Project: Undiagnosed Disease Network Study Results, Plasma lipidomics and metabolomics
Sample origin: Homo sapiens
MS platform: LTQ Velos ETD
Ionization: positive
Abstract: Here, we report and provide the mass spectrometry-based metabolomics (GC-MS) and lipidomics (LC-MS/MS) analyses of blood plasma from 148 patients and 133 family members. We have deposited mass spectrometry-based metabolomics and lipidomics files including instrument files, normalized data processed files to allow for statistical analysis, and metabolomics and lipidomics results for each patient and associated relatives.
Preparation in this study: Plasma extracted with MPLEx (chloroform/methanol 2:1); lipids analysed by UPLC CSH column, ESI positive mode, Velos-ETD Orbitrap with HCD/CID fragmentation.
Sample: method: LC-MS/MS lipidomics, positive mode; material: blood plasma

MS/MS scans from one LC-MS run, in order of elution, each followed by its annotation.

spec = Spectrum(spectrum="F1", selectedIonMz=287.0556, precursorCharge="1+", retentionTimeS=131, peaks=[(172.028, 2), (177.068, 4), (181.065, 13, "C13H9O+"), (182.012, 2), (195.045, 2), (199.076, 6, "C13H11O2+ (C2O4 lost)"), (207.044, 15), (213.056, 2), (225.055, 53, "C14H9O3+ (CH2O3 lost)"), (227.035, 2, "C13H7O4+ (C2H4O2 lost)"), (243.066, 18, "C14H11O4+ (CO2 lost)"), (251.034, 18), (261.077, 3), (269.045, 49, "C15H9O5+ (H2O lost)"), (287.056, 100, "C15H11O6+ (precursor)")])
The ion is best explained as C15H11O6+.

spec = Spectrum(spectrum="F2", selectedIonMz=472.3273, precursorCharge="1+", retentionTimeS=391, peaks=[(117.055, 100, "C5H9O3+"), (121.065, 12, "C8H9O+"), (147.081, 4, "C10H11O+"), (161.081, 12, "C7H13O4+"), (165.091, 17, "C10H13O2+"), (197.118, 6, "C11H17O3+"), (209.118, 11, "C12H17O3+"), (233.191, 14, "C16H25O+"), (277.217, 20, "C18H29O2+"), (343.176, 10, "C17H27O7+"), (472.330, 5, "C25H46NO7+ (precursor)")])
Ion C25H46NO7+, likely [M+NH4]+ of C25H42O7; structure open. Class: Benzene and substituted derivatives. Estimated probability 0.99.
Chance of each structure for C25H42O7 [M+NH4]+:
COC(=O)COCCOCCOCCOCCOc1ccc(C(C)(C)CC(C)(C)C)cc1 (in silico), p=0.21
CCCCCCCCc1ccc(OCCOCCOCCOCCOCC(=O)OC)cc1, p=0.04
other, p=0.75

spec = Spectrum(spectrum="F3", selectedIonMz=512.4160, precursorCharge="1+", retentionTimeS=427, peaks=[(133.086, 100, "C6H13O3+"), (177.112, 28, "C8H17O4+"), (221.139, 3), (239.150, 6, "C10H23O6+"), (283.176, 7, "C12H27O7+"), (327.202, 32, "C14H31O8+")])
Ion C26H58NO8+, likely [M+NH4]+ of C26H54O8; structure open. Class: Organooxygen compounds. Estimated probability 0.96.
Chance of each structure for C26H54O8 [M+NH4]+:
Dodecylheptaglycol, CCCCCCCCCCCCOCCOCCOCCOCCOCCOCCOCCO, p=0.38
CCCCCCCCCCC(C)OCCOCCOCCOCCOCCOCCOCCO (in silico), p=0.04
CCCCCCCC(CCCC)OCCOCCOCCOCCOCCOCCOCCO, p=0.04
other, p=0.54

spec = Spectrum(spectrum="F4", selectedIonMz=702.5400, precursorCharge="1+", retentionTimeS=434, peaks=[(131.071, 5, "C6H11O3+"), (133.086, 100, "C6H13O3+"), (175.097, 4), (177.112, 35, "C8H17O4+"), (221.139, 7, "C10H21O5+"), (503.307, 11, "C22H47O12+")])
Ion C35H76NO12+, likely [M+NH4]+ of C35H72O12; structure open. Class: Organooxygen compounds. Estimated probability 0.95.
Chance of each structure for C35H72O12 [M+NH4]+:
CCCCCCCCCCCCCOCCOCCOCCOCCOCCOCCOCCOCCOCCOCCOCCO, p=0.26
CC(C)CCCCCCCCCCOCCOCCOCCOCCOCCOCCOCCOCCOCCOCCOCCO, p=0.11
other, p=0.63

spec = Spectrum(spectrum="F5", selectedIonMz=880.7148, precursorCharge="1+", retentionTimeS=1454, peaks=[(184.074, 100, "C5H15NO4P+"), (592.546, 4, "C34H75NO4P+"), (697.678, 4), (820.703, 6), (821.738, 5), (862.907, 3)])
[M+H]+ of PC O-44:4, C52H98NO7P (rule-based lipid annotation). Only the total of carbons and double bonds is known.

spec = Spectrum(spectrum="F6", selectedIonMz=750.6617, precursorCharge="1+", retentionTimeS=1547, peaks=[(95.086, 28, "C7H11+"), (109.101, 19, "C8H13+"), (121.101, 7, "C9H13+"), (123.117, 14, "C9H15+"), (135.117, 10, "C10H15+"), (137.133, 8, "C10H17+"), (141.128, 7, "C9H17O+"), (155.143, 12, "C10H19O+"), (225.222, 7, "C15H29O+"), (263.238, 14, "C18H31O+"), (451.380, 24, "C28H51O4+"), (453.395, 100, "C28H53O4+"), (463.380, 7, "C29H51O4+"), (477.395, 29, "C30H53O4+"), (491.411, 47, "C31H55O4+"), (505.426, 13, "C32H57O4+"), (533.458, 7, "C34H61O4+"), (547.474, 11, "C35H63O4+"), (561.489, 36, "C36H65O4+"), (563.505, 7, "C36H67O4+"), (575.505, 20, "C37H67O4+"), (589.521, 6, "C38H69O4+")])
Lipid: TG 43:2 (C46H84O6, [M+NH4]+). Only the total of carbons and double bonds is known.

spec = Spectrum(spectrum="F7", selectedIonMz=873.6938, precursorCharge="1+", retentionTimeS=1585, peaks=[(95.086, 2, "C7H11+"), (109.101, 1, "C8H13+"), (121.102, 2, "C9H13+"), (135.117, 1, "C10H15+"), (237.222, 1, "C16H29O+"), (263.238, 1, "C18H31O+"), (301.215, 1, "C18H30NaO2+"), (571.474, 11, "C37H63O4+"), (572.478, 3), (573.490, 10, "C37H65O4+"), (574.493, 3), (593.457, 15), (594.460, 4), (595.472, 12), (596.475, 3), (597.490, 8, "C39H65O4+"), (598.494, 2), (599.506, 2, "C39H67O4+"), (619.472, 11), (620.475, 3), (621.488, 3), (873.696, 100, "C55H94NaO6+ (precursor)")])
Ion C55H94NaO6+, likely [M+Na]+ of C55H94O6; structure open. Class: Glycerolipids. Estimated probability 0.98.

spec = Spectrum(spectrum="F8", selectedIonMz=907.7717, precursorCharge="1+", retentionTimeS=1696, peaks=[(95.085, 2, "C7H11+"), (97.101, 1, "C7H13+"), (109.101, 1, "C8H13+"), (121.101, 1, "C9H13+"), (123.117, 1, "C9H15+"), (135.117, 1, "C10H15+"), (265.253, 2, "C18H33O+"), (303.230, 1, "C18H32NaO2+"), (601.521, 8, "C39H69O4+"), (602.524, 4), (603.536, 17, "C39H71O4+"), (604.540, 9), (605.552, 8), (606.556, 4), (623.503, 11, "C39H68NaO4+"), (624.506, 6), (625.518, 20), (626.522, 11, "C39H71NaO4+•"), (627.533, 8), (628.538, 4), (629.549, 1), (907.776, 100, "C57H104NaO6+ (precursor)")])
Ion C57H104NaO6+, likely [M+Na]+ of C57H104O6; structure open. Class: Glycerolipids. Estimated probability 0.98.
